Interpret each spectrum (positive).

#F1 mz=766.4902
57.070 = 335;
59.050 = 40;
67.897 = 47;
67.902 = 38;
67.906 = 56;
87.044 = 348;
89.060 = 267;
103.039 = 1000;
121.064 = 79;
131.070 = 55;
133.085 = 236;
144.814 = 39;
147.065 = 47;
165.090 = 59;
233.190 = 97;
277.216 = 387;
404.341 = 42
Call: Likely formula C38H68O14 ([M+NH4]+, ion C38H72NO14+). (p = 0.98). Elutes at 20.0 min.
Structure candidates for C38H68O14 [M+NH4]+, most likely first: CCCCCCCCc1ccc(OCCOCCOCCOCCOCCOCCOCCOCCOCCOCCOCCOCC(=O)O)cc1, p=0.16; CC(C)(C)CC(C)(C)c1ccc(OCCOCCOCCOCCOCCOCCOCCOCCOCCOCCOCCOCC(=O)O)cc1 (in silico), p=0.16; not listed, p=0.68
Fragment ions: 57.070 C4H9+; 59.050 C3H7O+; 87.044 C4H7O2+; 89.060 C4H9O2+; 103.039 C4H7O3+; 121.064 C8H9O+; 131.070 C6H11O3+; 133.085 C6H13O3+; 147.065 C6H11O4+; 165.090 C10H13O2+; 233.190 C16H25O+; 277.216 C18H29O2+

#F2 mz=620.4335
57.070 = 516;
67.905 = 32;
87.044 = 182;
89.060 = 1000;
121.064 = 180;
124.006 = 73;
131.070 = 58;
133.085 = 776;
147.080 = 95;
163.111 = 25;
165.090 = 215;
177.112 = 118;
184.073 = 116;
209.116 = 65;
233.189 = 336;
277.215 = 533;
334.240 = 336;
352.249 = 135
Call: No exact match. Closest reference: Nonoxynol-9, CCCCCCCCCc1ccc(OCCOCCOCCOCCOCCOCCOCCOCCOCCO)cc1 ([M+NH4]+ 634.4525), shifted by -14.0157 (-CH2). Ion C32H62NO10+, neutral C32H58O10. Probably one CH2 fewer (demethylated form or lower homolog); the site is not known. Treat the relationship as a lead only. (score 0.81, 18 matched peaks). Elutes at 20.0 min.
Fragment ions: 57.070 C4H9+; 87.044 C4H7O2+; 89.060 C4H9O2+; 121.064 C8H9O+; 131.070 C6H11O3+; 133.085 C6H13O3+; 147.080 C10H11O+; 163.111 C11H15O+; 165.090 C10H13O2+; 177.112 C8H17O4+; 233.189 C16H25O+; 277.215 C18H29O2+

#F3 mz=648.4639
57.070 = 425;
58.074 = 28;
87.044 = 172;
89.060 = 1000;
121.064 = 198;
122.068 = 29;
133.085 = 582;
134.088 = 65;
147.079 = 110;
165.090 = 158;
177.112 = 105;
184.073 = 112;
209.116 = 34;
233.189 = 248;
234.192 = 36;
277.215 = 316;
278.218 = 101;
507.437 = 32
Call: Likely formula C34H62O10 ([M+NH4]+, ion C34H66NO10+). Class: Benzene and substituted derivatives. (p = 0.95). Elutes at 20.1 min.
Structure candidates for C34H62O10 [M+NH4]+, most likely first: CCOCCOCCOCCOCCOCCOCCOCCOCCOCCOc1ccc(C(C)(C)CC(C)(C)C)cc1 (in silico), p=0.19; not listed, p=0.81
Fragment ions: 57.070 C4H9+; 87.044 C4H7O2+; 121.064 C8H9O+; 165.090 C10H13O2+; 184.073 C9H12O4+•; 277.215 C18H29O2+

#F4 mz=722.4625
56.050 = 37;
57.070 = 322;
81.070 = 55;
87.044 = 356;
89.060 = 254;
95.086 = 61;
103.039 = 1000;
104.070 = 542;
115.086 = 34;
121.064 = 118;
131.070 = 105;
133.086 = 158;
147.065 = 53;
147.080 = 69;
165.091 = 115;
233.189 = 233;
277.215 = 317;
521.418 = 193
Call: Composition C36H68NO13+; not identified further. (p = 0.98). Elutes at 20.1 min.
Fragment ions: 57.070 C4H9+; 81.070 C6H9+; 87.044 C4H7O2+; 89.060 C4H9O2+; 95.086 C7H11+; 103.039 C4H7O3+; 121.064 C8H9O+; 131.070 C6H11O3+; 133.086 C6H13O3+; 147.065 C6H11O4+; 147.080 C10H11O+; 165.091 C10H13O2+; 233.189 C16H25O+; 521.418 C32H57O5+

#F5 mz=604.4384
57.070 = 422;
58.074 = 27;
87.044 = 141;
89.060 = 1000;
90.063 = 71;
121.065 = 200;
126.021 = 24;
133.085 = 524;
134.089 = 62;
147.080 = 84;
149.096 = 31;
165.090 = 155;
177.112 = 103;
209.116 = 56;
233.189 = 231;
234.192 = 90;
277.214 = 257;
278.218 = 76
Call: Likely formula C32H58O9 ([M+NH4]+, ion C32H62NO9+). Class: Benzene and substituted derivatives. (p = 0.95). Elutes at 20.2 min.
Structure candidates for C32H58O9 [M+NH4]+, most likely first: CCOCCOCCOCCOCCOCCOCCOCCOCCOc1ccc(C(C)(C)CC(C)(C)C)cc1 (in silico), p=0.18; not listed, p=0.82
Fragment ions: 57.070 C4H9+; 87.044 C4H7O2+; 121.065 C8H9O+; 147.080 C10H11O+; 165.090 C10H13O2+; 233.189 C16H25O+

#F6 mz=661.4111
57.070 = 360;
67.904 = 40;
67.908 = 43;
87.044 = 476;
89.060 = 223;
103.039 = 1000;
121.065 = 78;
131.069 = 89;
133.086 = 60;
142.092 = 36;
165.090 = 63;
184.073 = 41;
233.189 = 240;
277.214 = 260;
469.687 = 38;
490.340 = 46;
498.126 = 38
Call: Likely formula C34H60O12 ([M+H]+, ion C34H61O12+). Class: Benzene and substituted derivatives. (p = 0.94). Elutes at 20.2 min.
Structure candidates for C34H60O12 [M+H]+, most likely first: CC(C)(C)CC(C)(C)c1ccc(OCCOCCOCCOCCOCCOCCOCCOCCOCCOCC(=O)O)cc1 (in silico), p=0.16; CCCCCCCCc1ccc(OCCOCCOCCOCCOCCOCCOCCOCCOCCOCC(=O)O)cc1, p=0.15; not listed, p=0.69
Fragment ions: 57.070 C4H9+; 87.044 C4H7O2+; 89.060 C4H9O2+; 103.039 C4H7O3+; 121.065 C8H9O+; 131.069 C6H11O3+; 133.086 C6H13O3+; 165.090 C10H13O2+; 233.189 C16H25O+

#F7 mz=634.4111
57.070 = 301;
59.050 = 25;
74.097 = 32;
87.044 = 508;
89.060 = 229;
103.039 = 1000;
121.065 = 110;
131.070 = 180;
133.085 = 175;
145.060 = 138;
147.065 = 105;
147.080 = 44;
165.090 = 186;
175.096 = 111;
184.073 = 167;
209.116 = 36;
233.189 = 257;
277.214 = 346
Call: Likely formula C32H56O11 ([M+NH4]+, ion C32H60NO11+). Class: Benzene and substituted derivatives. (p = 0.97). Elutes at 20.2 min.
Structure candidates for C32H56O11 [M+NH4]+, most likely first: CC(C)(C)CC(C)(C)c1ccc(OCCOCCOCCOCCOCCOCCOCCOCCOCC(=O)O)cc1 (in silico), p=0.09; CCCCCCCCc1ccccc1OCCOCCOCCOCCOCCOCCOCCOCCOCC(=O)O, p=0.06; CCCCCCCCc1ccc(OCCOCCOCCOCCOCCOCCOCCOCCOCC(=O)O)cc1, p=0.03; not listed, p=0.82
Fragment ions: 57.070 C4H9+; 87.044 C4H7O2+; 89.060 C4H9O2+; 103.039 C4H7O3+; 121.065 C8H9O+; 131.070 C6H11O3+; 133.085 C6H13O3+; 147.065 C6H11O4+; 147.080 C10H11O+; 165.090 C10H13O2+; 175.096 C8H15O4+; 184.073 C9H12O4+•; 233.189 C16H25O+

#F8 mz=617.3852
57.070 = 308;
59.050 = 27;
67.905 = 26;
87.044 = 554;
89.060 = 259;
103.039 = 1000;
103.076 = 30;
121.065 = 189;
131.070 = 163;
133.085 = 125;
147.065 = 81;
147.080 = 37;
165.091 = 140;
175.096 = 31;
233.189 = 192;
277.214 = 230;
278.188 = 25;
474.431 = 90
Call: Likely formula C32H56O11 ([M+H]+, ion C32H57O11+). Class: Benzene and substituted derivatives. (p = 0.99). Elutes at 20.3 min.
Structure candidates for C32H56O11 [M+H]+, most likely first: CCCCCCCCc1ccccc1OCCOCCOCCOCCOCCOCCOCCOCCOCC(=O)O, p=0.17; CC(C)(C)CC(C)(C)c1ccc(OCCOCCOCCOCCOCCOCCOCCOCCOCC(=O)O)cc1 (in silico), p=0.15; CCCCCCCCc1ccc(OCCOCCOCCOCCOCCOCCOCCOCCOCC(=O)O)cc1, p=0.10; not listed, p=0.58
Fragment ions: 57.070 C4H9+; 87.044 C4H7O2+; 89.060 C4H9O2+; 103.039 C4H7O3+; 121.065 C8H9O+; 131.070 C6H11O3+; 133.085 C6H13O3+; 147.065 C6H11O4+; 165.091 C10H13O2+; 233.189 C16H25O+

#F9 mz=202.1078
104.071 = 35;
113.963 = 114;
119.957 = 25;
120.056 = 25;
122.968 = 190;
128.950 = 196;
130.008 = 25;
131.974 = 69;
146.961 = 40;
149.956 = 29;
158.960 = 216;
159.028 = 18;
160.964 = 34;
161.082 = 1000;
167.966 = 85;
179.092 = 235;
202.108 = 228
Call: Composition C10H12N5+; not identified further. (p = 0.94). Elutes at 20.3 min.
Fragment ions: 161.082 C8H9N4+ (loss of C2H3N); 202.108 C10H12N5+ (precursor)

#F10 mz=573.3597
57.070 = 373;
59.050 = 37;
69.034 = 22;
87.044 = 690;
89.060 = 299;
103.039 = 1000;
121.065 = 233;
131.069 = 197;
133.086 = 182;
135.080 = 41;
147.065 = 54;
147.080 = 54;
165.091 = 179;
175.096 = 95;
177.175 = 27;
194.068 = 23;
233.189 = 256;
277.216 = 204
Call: Composition C30H53O10+; not identified further. (p = 1.00). Elutes at 20.3 min.
Fragment ions: 57.070 C4H9+; 87.044 C4H7O2+; 89.060 C4H9O2+; 103.039 C4H7O3+; 121.065 C8H9O+; 131.069 C6H11O3+; 133.086 C6H13O3+; 135.080 C9H11O+; 147.065 C6H11O4+; 147.080 C10H11O+; 165.091 C10H13O2+; 175.096 C8H15O4+; 233.189 C16H25O+; 277.216 C18H29O2+

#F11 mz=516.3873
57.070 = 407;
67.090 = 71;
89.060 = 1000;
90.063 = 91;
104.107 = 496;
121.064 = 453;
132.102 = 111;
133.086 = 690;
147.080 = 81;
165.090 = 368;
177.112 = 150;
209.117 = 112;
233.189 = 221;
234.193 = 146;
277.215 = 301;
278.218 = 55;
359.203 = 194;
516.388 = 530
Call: Composition C28H54NO7+; not identified further. Class: Benzene and substituted derivatives. (p = 0.99). Elutes at 20.3 min.
Fragment ions: 57.070 C4H9+; 121.064 C8H9O+; 147.080 C10H11O+; 165.090 C10H13O2+; 209.117 C12H17O3+; 233.189 C16H25O+; 277.215 C18H29O2+; 516.388 C28H54NO7+ (precursor)

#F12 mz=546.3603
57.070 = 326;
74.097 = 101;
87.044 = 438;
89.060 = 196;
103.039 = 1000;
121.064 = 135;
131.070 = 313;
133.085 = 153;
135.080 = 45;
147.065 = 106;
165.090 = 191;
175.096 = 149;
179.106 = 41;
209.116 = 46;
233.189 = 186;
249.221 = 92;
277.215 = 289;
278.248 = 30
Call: Likely formula C28H48O9 ([M+NH4]+, ion C28H52NO9+). (p = 0.96). Elutes at 20.4 min.
Structure candidates for C28H48O9 [M+NH4]+, most likely first: CC(C)(C)CC(C)(C)c1ccc(OCCOCCOCCOCCOCCOCCOCC(=O)O)cc1 (in silico), p=0.22; CCCCCCCCc1ccc(OCCOCCOCCOCCOCCOCCOCC(=O)O)cc1, p=0.06; not listed, p=0.72
Fragment ions: 57.070 C4H9+; 87.044 C4H7O2+; 89.060 C4H9O2+; 103.039 C4H7O3+; 121.064 C8H9O+; 131.070 C6H11O3+; 133.085 C6H13O3+; 135.080 C9H11O+; 147.065 C6H11O4+; 165.090 C10H13O2+; 175.096 C8H15O4+; 179.106 C11H15O2+; 209.116 C12H17O3+; 233.189 C16H25O+; 249.221 C17H29O+; 277.215 C18H29O2+

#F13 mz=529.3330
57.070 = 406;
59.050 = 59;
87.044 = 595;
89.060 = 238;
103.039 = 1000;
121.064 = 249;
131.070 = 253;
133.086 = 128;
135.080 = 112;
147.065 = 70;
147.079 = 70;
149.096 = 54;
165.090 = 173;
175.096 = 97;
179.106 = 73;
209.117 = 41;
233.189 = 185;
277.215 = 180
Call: Composition C28H49O9+; not identified further. (p = 0.99). Elutes at 20.4 min.
Fragment ions: 57.070 C4H9+; 59.050 C3H7O+; 87.044 C4H7O2+; 89.060 C4H9O2+; 103.039 C4H7O3+; 121.064 C8H9O+; 131.070 C6H11O3+; 133.086 C6H13O3+; 135.080 C9H11O+; 147.065 C6H11O4+; 147.079 C10H11O+; 149.096 C10H13O+; 165.090 C10H13O2+; 175.096 C8H15O4+; 179.106 C11H15O2+; 209.117 C12H17O3+; 233.189 C16H25O+; 277.215 C18H29O2+

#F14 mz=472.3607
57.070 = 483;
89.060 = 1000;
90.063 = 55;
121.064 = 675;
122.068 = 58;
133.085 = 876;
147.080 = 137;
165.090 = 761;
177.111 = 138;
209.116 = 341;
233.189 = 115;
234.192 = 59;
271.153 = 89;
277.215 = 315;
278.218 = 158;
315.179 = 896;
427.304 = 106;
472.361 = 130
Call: Likely formula C26H46O6 ([M+NH4]+, ion C26H50NO6+). Class: Benzene and substituted derivatives. (p = 0.99). Elutes at 20.4 min.
Structure candidates for C26H46O6 [M+NH4]+, most likely first: CCOCCOCCOCCOCCOCCOc1ccc(C(C)(C)CC(C)(C)C)cc1, p=0.50; not listed, p=0.50
Fragment ions: 57.070 C4H9+; 121.064 C8H9O+; 147.080 C10H11O+; 165.090 C10H13O2+; 209.116 C12H17O3+; 271.153 C14H23O5+; 315.179 C16H27O6+ (loss of C10H23N); 427.304 C24H43O6+ (loss of C2H7N); 472.361 C26H50NO6+ (precursor)

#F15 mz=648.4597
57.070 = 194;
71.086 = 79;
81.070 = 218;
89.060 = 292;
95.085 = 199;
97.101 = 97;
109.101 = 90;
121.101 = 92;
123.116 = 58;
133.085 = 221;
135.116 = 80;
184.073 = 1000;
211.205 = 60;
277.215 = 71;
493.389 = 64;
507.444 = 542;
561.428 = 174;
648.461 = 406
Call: Level 4: C34H67NO8P+. Elutes at 20.5 min.
Fragment ions: 57.070 C4H9+; 71.086 C5H11+; 81.070 C6H9+; 95.085 C7H11+; 97.101 C7H13+; 109.101 C8H13+; 121.101 C9H13+; 123.116 C9H15+; 135.116 C10H15+; 184.073 C5H15NO4P+; 211.205 C14H27O+; 277.215 C18H29O2+; 493.389 C30H53O5+ (loss of C4H14NO3P); 561.428 C31H62O6P+ (loss of C3H5NO2); 648.461 C34H67NO8P+ (precursor)

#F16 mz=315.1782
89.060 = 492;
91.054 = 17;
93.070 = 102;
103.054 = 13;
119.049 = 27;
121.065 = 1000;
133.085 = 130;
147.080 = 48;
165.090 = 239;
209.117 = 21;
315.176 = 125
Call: Composition C16H27O6+; not identified further. Class: Phenol ethers. (p = 1.00). Elutes at 20.5 min.
Fragment ions: 89.060 C4H9O2+; 93.070 C7H9+; 121.065 C8H9O+ (loss of C8H18O5); 133.085 C6H13O3+ (loss of C10H14O3); 147.080 C10H11O+ (loss of C6H16O5); 165.090 C10H13O2+ (loss of C6H14O4); 315.176 C16H27O6+ (precursor)

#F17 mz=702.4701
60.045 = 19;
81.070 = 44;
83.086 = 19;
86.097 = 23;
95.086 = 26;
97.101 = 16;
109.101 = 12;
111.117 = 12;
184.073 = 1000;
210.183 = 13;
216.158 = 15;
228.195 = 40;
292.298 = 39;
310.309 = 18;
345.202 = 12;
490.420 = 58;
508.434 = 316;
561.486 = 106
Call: Not annotated. Elutes at 20.5 min.

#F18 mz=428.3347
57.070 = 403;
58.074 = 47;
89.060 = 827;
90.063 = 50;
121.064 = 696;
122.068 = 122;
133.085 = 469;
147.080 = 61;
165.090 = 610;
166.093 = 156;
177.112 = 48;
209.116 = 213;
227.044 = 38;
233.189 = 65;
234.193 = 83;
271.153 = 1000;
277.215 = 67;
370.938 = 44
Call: Likely formula C24H42O5 ([M+NH4]+, ion C24H46NO5+). Class: Benzene and substituted derivatives. (p = 0.99). Elutes at 20.5 min.
Structure candidates for C24H42O5 [M+NH4]+, most likely first: CCOCCOCCOCCOCCOc1ccc(C(C)(C)CC(C)(C)C)cc1, p=0.16; not listed, p=0.84
Fragment ions: 57.070 C4H9+; 121.064 C8H9O+; 147.080 C10H11O+; 165.090 C10H13O2+; 209.116 C12H17O3+; 271.153 C14H23O5+ (loss of C10H23N)

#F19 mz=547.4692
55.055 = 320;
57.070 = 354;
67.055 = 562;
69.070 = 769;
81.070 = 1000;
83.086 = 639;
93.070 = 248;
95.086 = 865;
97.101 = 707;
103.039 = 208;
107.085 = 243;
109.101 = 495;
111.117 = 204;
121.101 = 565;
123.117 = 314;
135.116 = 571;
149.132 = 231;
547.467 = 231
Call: Composition C35H63O4+; not identified further. Class: Glycerolipids. (p = 0.99). Elutes at 20.5 min.
Fragment ions: 55.055 C4H7+; 57.070 C4H9+; 67.055 C5H7+; 69.070 C5H9+; 81.070 C6H9+; 83.086 C6H11+; 93.070 C7H9+; 95.086 C7H11+; 97.101 C7H13+; 103.039 C4H7O3+; 107.085 C8H11+; 109.101 C8H13+; 111.117 C8H15+; 121.101 C9H13+; 123.117 C9H15+; 135.116 C10H15+; 149.132 C11H17+; 547.467 C35H63O4+ (precursor)

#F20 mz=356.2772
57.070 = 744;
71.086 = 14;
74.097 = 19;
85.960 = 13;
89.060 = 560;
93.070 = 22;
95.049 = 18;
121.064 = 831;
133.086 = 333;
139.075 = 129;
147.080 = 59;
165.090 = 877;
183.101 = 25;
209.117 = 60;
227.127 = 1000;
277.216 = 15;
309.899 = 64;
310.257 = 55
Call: Composition C20H38NO4+; not identified further. (p = 1.00). Elutes at 20.6 min.
Fragment ions: 57.070 C4H9+; 121.064 C8H9O+; 139.075 C8H11O2+; 147.080 C10H11O+; 165.090 C10H13O2+ (loss of C10H25NO2); 227.127 C12H19O4+ (loss of C8H19N)

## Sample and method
Source: Polaribacter dokdonensis
Mass spectrometer: Q Exactive Plus
Preparation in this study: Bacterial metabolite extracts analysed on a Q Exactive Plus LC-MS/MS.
Material: bacterial metabolite extract
Setting: Wadden Sea isolate
Dataset: microbeMASST submission MPI Bremen
Tags: Bacteria, Metabolite extract
Accession: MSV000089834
